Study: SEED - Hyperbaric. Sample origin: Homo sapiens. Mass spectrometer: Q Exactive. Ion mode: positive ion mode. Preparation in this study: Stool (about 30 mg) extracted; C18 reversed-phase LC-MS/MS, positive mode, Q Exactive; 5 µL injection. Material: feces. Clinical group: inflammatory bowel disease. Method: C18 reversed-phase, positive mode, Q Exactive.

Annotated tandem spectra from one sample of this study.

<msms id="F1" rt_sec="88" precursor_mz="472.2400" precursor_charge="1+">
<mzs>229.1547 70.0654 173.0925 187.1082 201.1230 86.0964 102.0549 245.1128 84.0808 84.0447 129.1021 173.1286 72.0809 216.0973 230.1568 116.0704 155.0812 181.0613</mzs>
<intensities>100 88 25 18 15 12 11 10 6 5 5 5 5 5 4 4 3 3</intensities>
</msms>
Ion formula C20H34N5O8+; adduct and structure open.
Fragment ions: 70.0654 C4H8N+; 72.0809 C4H10N+; 84.0447 C4H6NO+; 84.0808 C5H10N+; 86.0964 C5H12N+; 102.0549 C4H8NO2+; 129.1021 C6H13N2O+; 173.0925 C7H13N2O3+; 173.1286 C8H17N2O2+; 187.1082 C8H15N2O3+; 201.1230 C9H17N2O3+; 216.0973 C8H14N3O4+; 229.1547 C11H21N2O3+; 245.1128 C10H17N2O5+

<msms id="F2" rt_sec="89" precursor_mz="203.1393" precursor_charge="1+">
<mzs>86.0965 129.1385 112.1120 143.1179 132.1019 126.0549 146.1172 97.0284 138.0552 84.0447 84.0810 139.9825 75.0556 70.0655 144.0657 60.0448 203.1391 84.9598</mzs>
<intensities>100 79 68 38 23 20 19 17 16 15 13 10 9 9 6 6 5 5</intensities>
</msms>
Ion C9H19N2O3+, likely [M+H]+ of C9H18N2O3; structure open. Likely class: Carboxylic acids and derivatives.
Fragment ions: 60.0448 C2H6NO+; 70.0655 C4H8N+; 75.0556 C2H7N2O+; 84.0447 C4H6NO+; 84.0810 C5H10N+; 86.0965 C5H12N+; 97.0284 C5H5O2+; 112.1120 C7H14N+ (C2H5NO3 lost); 126.0549 C6H8NO2+ (C3H11NO lost); 129.1385 C7H17N2+ (C2H2O3 lost); 132.1019 C6H14NO2+ (C3H5NO lost); 143.1179 C7H15N2O+ (C2H4O2 lost); 144.0657 C6H10NO3+ (C3H9N lost); 146.1172 C7H16NO2+ (C2H3NO lost); 203.1391 C9H19N2O3+ precursor
Chance of each structure for C9H18N2O3 [M+H]+: methyl (2S,3S)-2-[(2-aminoacetyl)amino]-3-methylpentanoate, CCC(C)C(NC(=O)CN)C(=O)OC: 0.11; something else: 0.89

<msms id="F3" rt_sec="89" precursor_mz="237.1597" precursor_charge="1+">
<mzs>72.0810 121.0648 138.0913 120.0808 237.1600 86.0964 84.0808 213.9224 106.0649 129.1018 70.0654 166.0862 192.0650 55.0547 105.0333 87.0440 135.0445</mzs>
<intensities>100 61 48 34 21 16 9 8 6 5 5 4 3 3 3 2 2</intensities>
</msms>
Ion C13H21N2O2+, likely [M+H]+ of C13H20N2O2; structure open.
Fragment ions: 70.0654 C4H8N+; 72.0810 C4H10N+; 84.0808 C5H10N+; 86.0964 C5H12N+; 106.0649 C7H8N+; 120.0808 C8H10N+; 121.0648 C8H9O+; 129.1018 C6H13N2O+; 138.0913 C8H12NO+ (C5H9NO lost); 237.1600 C13H21N2O2+ precursor
Chance of each structure for C13H20N2O2 [M+H]+: 2-amino-N-[2-(4-hydroxyphenyl)ethyl]-3-methylbutanamide, CC(C)C(N)C(=O)NCCc1ccc(O)cc1 (in silico): 0.20; something else: 0.80

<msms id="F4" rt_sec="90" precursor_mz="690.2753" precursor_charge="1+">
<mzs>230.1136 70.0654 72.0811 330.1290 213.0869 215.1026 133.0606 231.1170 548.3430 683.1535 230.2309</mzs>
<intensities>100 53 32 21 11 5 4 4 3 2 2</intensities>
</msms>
Ion formula C27H44N7O12S+; adduct and structure open.
Fragment ions: 70.0654 C4H8N+; 72.0811 C4H10N+; 133.0606 C4H9N2O3+; 213.0869 C9H13N2O4+; 215.1026 C9H15N2O4+; 230.1136 C9H16N3O4+

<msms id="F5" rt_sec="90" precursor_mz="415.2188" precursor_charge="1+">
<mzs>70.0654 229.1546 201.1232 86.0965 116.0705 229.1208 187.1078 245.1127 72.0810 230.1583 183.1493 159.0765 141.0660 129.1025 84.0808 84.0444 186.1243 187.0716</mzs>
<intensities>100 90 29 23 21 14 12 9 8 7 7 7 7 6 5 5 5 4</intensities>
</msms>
Ion C18H31N4O7+, likely [M+H]+ of C18H30N4O7; structure open.
Fragment ions: 70.0654 C4H8N+; 72.0810 C4H10N+; 84.0444 C4H6NO+; 84.0808 C5H10N+; 86.0965 C5H12N+; 116.0705 C5H10NO2+; 129.1025 C6H13N2O+; 141.0660 C6H9N2O2+; 159.0765 C6H11N2O3+; 183.1493 C10H19N2O+; 186.1243 C8H16N3O2+; 187.0716 C7H11N2O4+; 187.1078 C8H15N2O3+; 201.1232 C9H17N2O3+; 229.1546 C11H21N2O3+; 245.1127 C10H17N2O5+

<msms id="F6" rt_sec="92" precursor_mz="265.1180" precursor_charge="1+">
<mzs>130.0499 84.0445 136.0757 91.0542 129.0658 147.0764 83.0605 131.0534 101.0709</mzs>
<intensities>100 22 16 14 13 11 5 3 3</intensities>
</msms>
Putatively Phenylacetylglutamine (C13H16N2O4, [M+H]+): N=C(O)CCC(N=C(O)Cc1ccccc1)C(=O)O. Compound class: Carboxylic acids and derivatives.
Fragment ions: 83.0605 C4H7N2+; 84.0445 C4H6NO+; 91.0542 C7H7+ benzyl/tropylium; 101.0709 C4H9N2O+; 129.0658 C5H9N2O2+; 130.0499 C5H8NO3+ from *C(CCC(=N)O)C(=O)O; 136.0757 C8H10NO+ from *N=C(O)Cc1ccccc1; 147.0764 C5H11N2O3+

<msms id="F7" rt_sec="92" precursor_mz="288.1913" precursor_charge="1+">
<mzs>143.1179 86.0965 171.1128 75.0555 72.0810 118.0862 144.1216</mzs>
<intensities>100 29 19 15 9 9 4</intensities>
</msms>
Ion C13H26N3O4+, likely [M+H]+ of C13H25N3O4; structure open.
Fragment ions: 72.0810 C4H10N+; 75.0555 C2H7N2O+; 86.0965 C5H12N+; 118.0862 C5H12NO2+; 143.1179 C7H15N2O+; 171.1128 C8H15N2O2+
Chance of each structure for C13H25N3O4 [M+H]+: Gly-Ile-Val, CCC(C)C(NC(=O)CN)C(=O)NC(C(=O)O)C(C)C: 0.23; Gly-Leu-Val, CC(C)CC(NC(=O)CN)C(=O)NC(C(=O)O)C(C)C: 0.07; something else: 0.70

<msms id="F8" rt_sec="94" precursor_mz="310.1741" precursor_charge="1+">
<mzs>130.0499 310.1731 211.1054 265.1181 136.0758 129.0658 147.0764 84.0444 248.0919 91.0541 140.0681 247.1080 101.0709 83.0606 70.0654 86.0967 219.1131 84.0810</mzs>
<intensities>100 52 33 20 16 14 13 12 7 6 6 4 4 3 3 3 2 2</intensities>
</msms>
Ion C13H25N3NaO4+, likely [M+Na]+ of C13H25N3O4; structure open. This ion alone may not settle the call.
Fragment ions: 84.0444 C4H6NO+; 91.0541 C7H7+; 129.0658 C5H9N2O2+; 130.0499 C5H8NO3+; 136.0758 C8H10NO+; 140.0681 C5H11NNaO2+; 147.0764 C5H11N2O3+; 211.1054 C8H16N2NaO3+ (C5H9NO lost); 310.1731 C13H25N3NaO4+ precursor

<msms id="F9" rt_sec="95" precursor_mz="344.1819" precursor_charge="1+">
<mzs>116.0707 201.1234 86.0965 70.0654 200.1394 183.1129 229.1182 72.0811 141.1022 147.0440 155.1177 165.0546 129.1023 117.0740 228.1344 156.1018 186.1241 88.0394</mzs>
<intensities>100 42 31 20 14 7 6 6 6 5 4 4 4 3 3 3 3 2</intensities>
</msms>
Ion formula C15H26N3O6+; adduct and structure open.
Fragment ions: 70.0654 C4H8N+; 72.0811 C4H10N+; 86.0965 C5H12N+; 116.0707 C5H10NO2+; 141.1022 C7H13N2O+; 147.0440 C9H7O2+; 155.1177 C8H15N2O+; 183.1129 C9H15N2O2+; 200.1394 C9H18N3O2+; 201.1234 C9H17N2O3+; 229.1182 C10H17N2O4+

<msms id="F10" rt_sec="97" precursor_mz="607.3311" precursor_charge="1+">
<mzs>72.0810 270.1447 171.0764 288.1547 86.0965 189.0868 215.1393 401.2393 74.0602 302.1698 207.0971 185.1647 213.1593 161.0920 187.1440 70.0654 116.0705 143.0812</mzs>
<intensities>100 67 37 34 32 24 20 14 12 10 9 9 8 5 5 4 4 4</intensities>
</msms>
Ion C25H47N6O11+, likely [M+H]+ of C25H46N6O11; structure open.
Fragment ions: 70.0654 C4H8N+; 72.0810 C4H10N+; 74.0602 C3H8NO+; 86.0965 C5H12N+; 116.0705 C5H10NO2+; 161.0920 C6H13N2O3+; 171.0764 C7H11N2O3+; 185.1647 C10H21N2O+; 187.1440 C9H19N2O2+; 189.0868 C7H13N2O4+; 207.0971 C7H15N2O5+; 213.1593 C11H21N2O2+; 215.1393 C10H19N2O3+; 270.1447 C12H20N3O4+; 288.1547 C12H22N3O5+; 302.1698 C11H22N6O4+•

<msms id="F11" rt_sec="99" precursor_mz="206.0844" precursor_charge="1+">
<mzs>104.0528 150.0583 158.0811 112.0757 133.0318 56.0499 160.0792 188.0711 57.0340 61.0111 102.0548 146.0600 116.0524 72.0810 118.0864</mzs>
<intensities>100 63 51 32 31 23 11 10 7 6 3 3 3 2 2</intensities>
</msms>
C8H15NO3S, [M+H]+, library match (level 2). SMILES CCC(=O)NC(CCSC)C(=O)O.
Fragment ions: 56.0499 C3H6N+; 57.0340 C3H5O+; 61.0111 C2H5S+; 102.0548 C4H8NO2+; 104.0528 C4H10NS+; 112.0757 C6H10NO+ (C2H6O2S lost); 133.0318 C5H9O2S+ from *C(CCSC)C(=O)O; 150.0583 C5H12NO2S+ from *NC(CCSC)C(=O)O; 158.0811 C7H12NO3+ (CH4S lost); 160.0792 C7H14NOS+ (CH2O2 lost)

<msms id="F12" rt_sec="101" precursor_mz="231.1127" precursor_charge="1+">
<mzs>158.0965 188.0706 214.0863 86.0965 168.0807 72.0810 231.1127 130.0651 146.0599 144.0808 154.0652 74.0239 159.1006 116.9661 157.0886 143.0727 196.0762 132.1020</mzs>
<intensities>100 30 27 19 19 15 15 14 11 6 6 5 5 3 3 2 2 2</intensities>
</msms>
Putatively Tetrahydroharman-3-carboxylic acid (C13H14N2O2, [M+H]+): CC1NC(C(=O)O)Cc2c1[nH]c1ccccc21.
Fragment ions: 74.0239 C2H4NO2+; 130.0651 C9H8N+ indolylmethyl (quinolinium); 144.0808 C10H10N+ (C3H5NO2 lost); 146.0599 C9H8NO+ (C4H7NO lost); 154.0652 C11H8N+ (C2H7NO2 lost); 158.0965 C11H12N+ (C2H3NO2 lost); 168.0807 C12H10N+ (CH5NO2 lost); 188.0706 C11H10NO2+ (C2H5N lost); 196.0762 C13H10NO+ (H2O + NH3 lost); 214.0863 C13H12NO2+ (NH3 lost); 231.1127 C13H15N2O2+ precursor

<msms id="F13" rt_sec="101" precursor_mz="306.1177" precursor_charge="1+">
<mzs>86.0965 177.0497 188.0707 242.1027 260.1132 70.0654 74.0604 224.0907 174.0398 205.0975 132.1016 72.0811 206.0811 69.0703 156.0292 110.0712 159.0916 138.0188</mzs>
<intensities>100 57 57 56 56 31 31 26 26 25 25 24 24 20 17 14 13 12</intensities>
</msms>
Ion C12H20NO8+, likely [M+H]+ of C12H19NO8; structure open. Likely class: Carboxylic acids and derivatives.
Fragment ions: 69.0703 C5H9+; 70.0654 C4H8N+; 72.0811 C4H10N+; 74.0604 C3H8NO+; 86.0965 C5H12N+; 132.1016 C6H14NO2+; 138.0188 C6H4NO3+; 156.0292 C6H6NO4+; 174.0398 C6H8NO5+; 188.0707 C11H10NO2+; 206.0811 C11H12NO3+; 242.1027 C11H16NO5+ (CH2O2 + H2O lost); 260.1132 C11H18NO6+ (CH2O2 lost)
Chance of each structure for C12H19NO8 [M+H]+: CCC(C)C(NC(=O)CC(O)(CC(=O)O)C(=O)O)C(=O)O (in silico): 0.09; CCC(C)C(NC(=O)C(O)(CC(=O)O)CC(=O)O)C(=O)O (in silico): 0.06; something else: 0.85

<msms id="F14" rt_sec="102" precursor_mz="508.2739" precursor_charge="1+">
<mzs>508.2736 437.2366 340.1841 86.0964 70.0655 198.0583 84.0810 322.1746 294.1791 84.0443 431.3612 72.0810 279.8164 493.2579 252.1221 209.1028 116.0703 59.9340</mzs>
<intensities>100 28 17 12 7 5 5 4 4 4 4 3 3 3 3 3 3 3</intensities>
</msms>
Ion C22H39N5NaO7+, likely [M+Na]+ of C22H39N5O7; structure open. This ion alone may not settle the call.
Fragment ions: 70.0655 C4H8N+; 72.0810 C4H10N+; 84.0443 C4H6NO+; 84.0810 C5H10N+; 86.0964 C5H12N+; 116.0703 C5H10NO2+; 294.1791 C13H25N3NaO3+; 322.1746 C14H25N3NaO4+; 437.2366 C19H34N4NaO6+ (C3H5NO lost); 508.2736 C22H39N5NaO7+ precursor

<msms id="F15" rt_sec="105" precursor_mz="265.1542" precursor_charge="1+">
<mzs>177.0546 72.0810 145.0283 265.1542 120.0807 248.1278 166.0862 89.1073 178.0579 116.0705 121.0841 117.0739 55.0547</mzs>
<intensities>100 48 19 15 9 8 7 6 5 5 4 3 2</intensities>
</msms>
[M+H]+ of C14H20N2O3. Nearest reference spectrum Feruloylputrescine, COc1cc(C=CC(=O)NCCCCN)ccc1O; the fit is partial, so an isomer is as likely. Class: Phenylpropanoids and polyketides > Cinnamic acids and derivatives.
Fragment ions: 72.0810 C4H10N+; 89.1073 C4H13N2+; 145.0283 C9H5O2+; 177.0546 C10H9O3+ (C4H12N2 lost); 248.1278 C14H18NO3+ (NH3 lost); 265.1542 C14H21N2O3+ precursor

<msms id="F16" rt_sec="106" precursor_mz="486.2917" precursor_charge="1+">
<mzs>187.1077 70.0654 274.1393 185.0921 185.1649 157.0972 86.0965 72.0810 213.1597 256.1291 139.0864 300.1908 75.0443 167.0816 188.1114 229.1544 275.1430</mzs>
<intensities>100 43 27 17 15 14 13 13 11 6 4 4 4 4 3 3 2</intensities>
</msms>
Ion C22H40N5O7+, likely [M+H]+ of C22H39N5O7; structure open.
Fragment ions: 70.0654 C4H8N+; 72.0810 C4H10N+; 75.0443 C3H7O2+; 86.0965 C5H12N+; 139.0864 C7H11N2O+; 157.0972 C7H13N2O2+; 185.0921 C8H13N2O3+; 185.1649 C10H21N2O+; 187.1077 C8H15N2O3+; 213.1597 C11H21N2O2+; 256.1291 C11H18N3O4+; 274.1393 C11H20N3O5+; 300.1908 C14H26N3O4+
Chance of each structure for C22H39N5O7 [M+H]+: CC(C)CC(NC(=O)C(N)C(C)C)C(=O)NC(CO)C(=O)N1CCCC1C(=O)NC(C)C(=O)O: 0.11; CCC(C)C(NC(=O)C(N)C(C)C)C(=O)NC(CO)C(=O)N1CCCC1C(=O)NC(C)C(=O)O (in silico): 0.03; something else: 0.86

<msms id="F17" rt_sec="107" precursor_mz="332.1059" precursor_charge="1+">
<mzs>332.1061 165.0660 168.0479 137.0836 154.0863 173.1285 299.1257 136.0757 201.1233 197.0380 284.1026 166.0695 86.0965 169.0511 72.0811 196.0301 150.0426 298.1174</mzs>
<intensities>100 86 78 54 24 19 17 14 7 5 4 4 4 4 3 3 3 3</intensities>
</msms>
Ion C16H18N3O3S+, likely [M+H]+ of C16H17N3O3S; structure open. Likely class: Benzimidazoles.
Fragment ions: 72.0811 C4H10N+; 86.0965 C5H12N+; 136.0757 C8H10NO+; 137.0836 C8H11NO+•; 154.0863 C8H12NO2+; 165.0660 C8H9N2O2+; 168.0479 C8H10NOS+; 197.0380 C8H9N2O2S+; 284.1026 C15H14N3O3+ (CH4S lost); 299.1257 C16H17N3O3+•; 332.1061 C16H18N3O3S+ precursor
Chance of each structure for C16H17N3O3S [M+H]+: COc1ccc2nc(SCc3[nH]cc(C)c(=O)c3C)[nH]c2c1O (in silico): 0.11; something else: 0.89

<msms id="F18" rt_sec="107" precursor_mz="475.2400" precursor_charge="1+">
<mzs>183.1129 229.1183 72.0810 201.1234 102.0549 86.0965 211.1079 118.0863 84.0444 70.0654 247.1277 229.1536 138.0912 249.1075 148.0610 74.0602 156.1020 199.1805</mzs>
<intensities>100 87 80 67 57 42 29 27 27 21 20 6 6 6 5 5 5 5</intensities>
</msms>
Ion C20H35N4O9+, likely [M+H]+ of C20H34N4O9; structure open. Likely class: Polypeptides.
Fragment ions: 70.0654 C4H8N+; 72.0810 C4H10N+; 74.0602 C3H8NO+; 84.0444 C4H6NO+; 86.0965 C5H12N+; 102.0549 C4H8NO2+; 118.0863 C5H12NO2+; 138.0912 C8H12NO+; 148.0610 C5H10NO4+; 156.1020 C8H14NO2+; 183.1129 C9H15N2O2+; 199.1805 C11H23N2O+; 201.1234 C9H17N2O3+; 211.1079 C10H15N2O3+; 229.1183 C10H17N2O4+; 249.1075 C9H17N2O6+
Chance of each structure for C20H34N4O9 [M+H]+: CC(C)C(NC(=O)C(CCC(=O)O)NC(=O)C(NC(=O)C(N)CCC(=O)O)C(C)C)C(=O)O (in silico): 0.13; something else: 0.87

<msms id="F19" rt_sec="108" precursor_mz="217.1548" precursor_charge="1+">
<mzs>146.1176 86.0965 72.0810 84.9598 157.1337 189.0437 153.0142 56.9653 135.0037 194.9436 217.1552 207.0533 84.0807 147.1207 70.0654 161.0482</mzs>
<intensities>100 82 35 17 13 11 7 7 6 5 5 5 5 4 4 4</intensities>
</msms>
Ion C10H21N2O3+, likely [M+H]+ of C10H20N2O3; structure open. Likely class: Carboxylic acids and derivatives.
Fragment ions: 72.0810 C4H10N+; 84.0807 C5H10N+; 86.0965 C5H12N+; 146.1176 C7H16NO2+ (C3H5NO lost); 157.1337 C8H17N2O+ (C2H4O2 lost); 217.1552 C10H21N2O3+ precursor

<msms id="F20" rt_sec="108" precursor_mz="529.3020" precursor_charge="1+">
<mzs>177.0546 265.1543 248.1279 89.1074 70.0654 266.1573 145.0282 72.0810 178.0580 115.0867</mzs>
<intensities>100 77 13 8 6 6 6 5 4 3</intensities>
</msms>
Ion formula C28H41N4O6+; adduct and structure open. Likely class: Cinnamic acids and derivatives.
Fragment ions: 70.0654 C4H8N+; 72.0810 C4H10N+; 89.1074 C4H13N2+; 145.0282 C9H5O2+; 177.0546 C10H9O3+; 248.1279 C14H18NO3+; 265.1543 C14H21N2O3+

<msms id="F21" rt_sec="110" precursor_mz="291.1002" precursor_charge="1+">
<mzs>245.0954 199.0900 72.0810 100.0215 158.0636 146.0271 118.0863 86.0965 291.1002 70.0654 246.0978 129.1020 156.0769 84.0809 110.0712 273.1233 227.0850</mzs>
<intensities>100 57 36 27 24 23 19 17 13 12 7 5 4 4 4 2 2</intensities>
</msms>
Ion C11H19N2O5S+, likely [M+H]+ of C11H18N2O5S; structure open.
Fragment ions: 70.0654 C4H8N+; 72.0810 C4H10N+; 84.0809 C5H10N+; 86.0965 C5H12N+; 100.0215 C4H6NS+; 118.0863 C5H12NO2+; 129.1020 C6H13N2O+; 146.0271 C5H8NO2S+; 158.0636 C7H12NOS+; 199.0900 C9H15N2OS+ (C2H4O4 lost); 245.0954 C10H17N2O3S+ (CH2O2 lost); 291.1002 C11H19N2O5S+ precursor
Chance of each structure for C11H18N2O5S [M+H]+: CC(C)C(NC(=O)C1CSCC(C(=O)O)N1)C(=O)O (in silico): 0.19; something else: 0.81

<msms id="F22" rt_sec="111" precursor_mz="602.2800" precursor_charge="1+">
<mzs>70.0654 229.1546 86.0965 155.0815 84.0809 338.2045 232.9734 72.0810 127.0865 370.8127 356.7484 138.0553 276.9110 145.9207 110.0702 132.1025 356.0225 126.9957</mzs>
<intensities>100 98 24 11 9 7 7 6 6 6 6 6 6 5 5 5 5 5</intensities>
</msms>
Ion C24H40N7O11+, likely [M+H]+ of C24H39N7O11; structure open.
Fragment ions: 70.0654 C4H8N+; 72.0810 C4H10N+; 84.0809 C5H10N+; 86.0965 C5H12N+; 127.0865 C6H11N2O+; 132.1025 C6H14NO2+; 138.0553 C7H8NO2+; 155.0815 C7H11N2O2+; 229.1546 C11H21N2O3+; 338.2045 C12H28N5O6+

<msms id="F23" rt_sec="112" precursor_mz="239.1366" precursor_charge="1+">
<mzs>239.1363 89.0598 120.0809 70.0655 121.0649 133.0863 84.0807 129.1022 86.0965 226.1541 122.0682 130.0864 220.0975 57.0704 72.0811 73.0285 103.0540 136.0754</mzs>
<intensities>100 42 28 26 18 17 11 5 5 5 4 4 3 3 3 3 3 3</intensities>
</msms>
Ion C10H20N2NaO3+, likely [M+Na]+ of C10H20N2O3; structure open. Likely class: Carboxylic acids and derivatives. This ion alone may not settle the call.
Fragment ions: 57.0704 C4H9+; 70.0655 C4H8N+; 72.0811 C4H10N+; 73.0285 C3H5O2+; 84.0807 C5H10N+; 86.0965 C5H12N+; 89.0598 C4H9O2+; 103.0540 C8H7+; 120.0809 C8H10N+; 121.0649 C8H9O+; 129.1022 C6H13N2O+; 130.0864 C6H12NO2+; 133.0863 C6H13O3+; 136.0754 C8H10NO+; 239.1363 C10H20N2NaO3+ precursor

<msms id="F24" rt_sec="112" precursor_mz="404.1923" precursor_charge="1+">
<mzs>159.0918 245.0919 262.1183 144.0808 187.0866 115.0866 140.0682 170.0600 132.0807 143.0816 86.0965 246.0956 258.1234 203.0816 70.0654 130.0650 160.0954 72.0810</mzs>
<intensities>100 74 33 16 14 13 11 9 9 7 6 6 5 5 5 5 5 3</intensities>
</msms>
Ion C19H26N5O5+, likely [M+H]+ of C19H25N5O5; structure open. Likely class: Polypeptides.
Fragment ions: 70.0654 C4H8N+; 86.0965 C5H12N+; 115.0866 C5H11N2O+; 130.0650 C9H8N+; 132.0807 C9H10N+; 143.0816 C6H11N2O2+; 144.0808 C10H10N+; 159.0918 C10H11N2+; 170.0600 C11H8NO+; 187.0866 C11H11N2O+; 203.0816 C11H11N2O2+; 245.0919 C13H13N2O3+; 258.1234 C14H16N3O2+; 262.1183 C13H16N3O3+
Chance of each structure for C19H25N5O5 [M+H]+: CC(N)C(=O)NC(C)C(=O)NC(Cc1c[nH]c2ccccc12)C(=O)NCC(=O)O (in silico): 0.22; something else: 0.78

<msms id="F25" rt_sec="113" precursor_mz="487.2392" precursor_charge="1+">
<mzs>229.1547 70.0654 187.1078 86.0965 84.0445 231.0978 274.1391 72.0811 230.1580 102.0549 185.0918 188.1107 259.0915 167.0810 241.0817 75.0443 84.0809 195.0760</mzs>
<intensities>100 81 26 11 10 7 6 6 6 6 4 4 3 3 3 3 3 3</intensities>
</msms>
Ion C21H35N4O9+, likely [M+H]+ of C21H34N4O9; structure open. Likely class: Polypeptides.
Fragment ions: 70.0654 C4H8N+; 72.0811 C4H10N+; 84.0445 C4H6NO+; 86.0965 C5H12N+; 102.0549 C4H8NO2+; 187.1078 C8H15N2O3+; 229.1547 C11H21N2O3+; 231.0978 C9H15N2O5+; 274.1391 C11H20N3O5+
Chance of each structure for C21H34N4O9 [M+H]+: CCC(C)C(NC(=O)C1CCCN1C(=O)C(CCC(=O)O)NC(=O)C(N)CCC(=O)O)C(=O)O (in silico): 0.06; CC(C)CC(NC(=O)C1CCCN1C(=O)C(CCC(=O)O)NC(=O)C(N)CCC(=O)O)C(=O)O (in silico): 0.05; something else: 0.89

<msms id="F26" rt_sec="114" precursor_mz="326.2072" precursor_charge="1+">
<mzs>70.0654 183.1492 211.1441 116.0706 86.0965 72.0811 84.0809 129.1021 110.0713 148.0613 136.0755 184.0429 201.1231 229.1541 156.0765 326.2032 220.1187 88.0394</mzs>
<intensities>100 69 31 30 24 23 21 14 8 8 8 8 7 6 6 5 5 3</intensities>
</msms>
Ion C16H28N3O4+, likely [M+H]+ of C16H27N3O4; structure open.
Fragment ions: 70.0654 C4H8N+; 72.0811 C4H10N+; 84.0809 C5H10N+; 86.0965 C5H12N+; 110.0713 C5H8N3+; 116.0706 C5H10NO2+; 129.1021 C6H13N2O+; 136.0755 C8H10NO+; 148.0613 C5H10NO4+; 156.0765 C6H10N3O2+; 183.1492 C10H19N2O+; 201.1231 C9H17N2O3+; 211.1441 C11H19N2O2+; 229.1541 C11H21N2O3+ (C5H7NO lost)
Chance of each structure for C16H27N3O4 [M+H]+: Pro-Ile-Pro, CCC(C)C(NC(=O)C1CCCN1)C(=O)N1CCCC1C(=O)O: 0.39; Pro-Leu-Pro, CC(C)CC(NC(=O)C1CCCN1)C(=O)N1CCCC1C(=O)O: 0.07; Ile-Pro-Pro, CCC(C)C(N)C(=O)N1CCCC1C(=O)N1CCCC1C(=O)O: 0.04; something else: 0.50

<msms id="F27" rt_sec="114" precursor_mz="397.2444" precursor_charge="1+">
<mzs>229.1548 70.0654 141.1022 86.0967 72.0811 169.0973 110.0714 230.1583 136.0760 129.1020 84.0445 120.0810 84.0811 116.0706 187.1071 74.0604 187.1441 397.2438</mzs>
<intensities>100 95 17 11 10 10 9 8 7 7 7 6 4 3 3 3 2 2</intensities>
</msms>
Ion C19H33N4O5+, likely [M+H]+ of C19H32N4O5; structure open.
Fragment ions: 70.0654 C4H8N+; 72.0811 C4H10N+; 84.0445 C4H6NO+; 86.0967 C5H12N+; 110.0714 C5H8N3+; 120.0810 C8H10N+; 129.1020 C6H13N2O+; 136.0760 C8H10NO+; 141.1022 C7H13N2O+; 169.0973 C8H13N2O2+; 229.1548 C11H21N2O3+; 397.2438 C19H33N4O5+ precursor
Chance of each structure for C19H32N4O5 [M+H]+: CCC(C)C(NC(=O)C1CCCN1C(=O)C(C)NC(=O)C1CCCN1)C(=O)O (in silico): 0.09; CC(C)CC(NC(=O)C1CCCN1C(=O)C(C)NC(=O)C1CCCN1)C(=O)O (in silico): 0.03; something else: 0.88

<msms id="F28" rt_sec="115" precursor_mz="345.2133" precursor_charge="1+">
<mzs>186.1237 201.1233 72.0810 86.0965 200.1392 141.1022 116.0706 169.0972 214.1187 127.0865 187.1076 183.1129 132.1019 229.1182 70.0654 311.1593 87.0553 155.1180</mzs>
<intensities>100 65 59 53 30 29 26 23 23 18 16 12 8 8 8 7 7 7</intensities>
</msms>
Ion C15H29N4O5+, likely [M+H]+ of C15H28N4O5; structure open.
Fragment ions: 70.0654 C4H8N+; 72.0810 C4H10N+; 86.0965 C5H12N+; 87.0553 C3H7N2O+; 116.0706 C5H10NO2+; 127.0865 C6H11N2O+; 132.1019 C6H14NO2+; 141.1022 C7H13N2O+; 155.1180 C8H15N2O+; 169.0972 C8H13N2O2+; 183.1129 C9H15N2O2+; 186.1237 C8H16N3O2+; 187.1076 C8H15N2O3+; 200.1392 C9H18N3O2+; 201.1233 C9H17N2O3+; 214.1187 C9H16N3O3+; 229.1182 C10H17N2O4+

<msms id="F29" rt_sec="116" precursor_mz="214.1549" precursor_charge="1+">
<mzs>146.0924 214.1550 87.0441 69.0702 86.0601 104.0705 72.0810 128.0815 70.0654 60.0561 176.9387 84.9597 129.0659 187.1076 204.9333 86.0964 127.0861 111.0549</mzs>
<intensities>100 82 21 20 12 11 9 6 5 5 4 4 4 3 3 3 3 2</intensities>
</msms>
Ion C10H20N3O2+, likely [M+H]+ of C10H19N3O2; structure open.
Fragment ions: 69.0702 C5H9+; 70.0654 C4H8N+; 72.0810 C4H10N+; 86.0601 C4H8NO+; 87.0441 C4H7O2+; 104.0705 C4H10NO2+; 128.0815 C5H10N3O+ (C5H10O lost); 146.0924 C5H12N3O2+ (C5H8 lost); 214.1550 C10H20N3O2+ precursor
Chance of each structure for C10H19N3O2 [M+H]+: CC(C)=CCNC(N)=NCCCC(=O)O: 0.21; N-(3-carboxypropyl)-N-(3-methyl-2-butenyl) guanidine, CC(C)=CCN(CCCC(=O)O)C(=N)N: 0.10; CC(C)=CCOC(=O)CCCN=C(N)N (in silico): 0.06; something else: 0.63
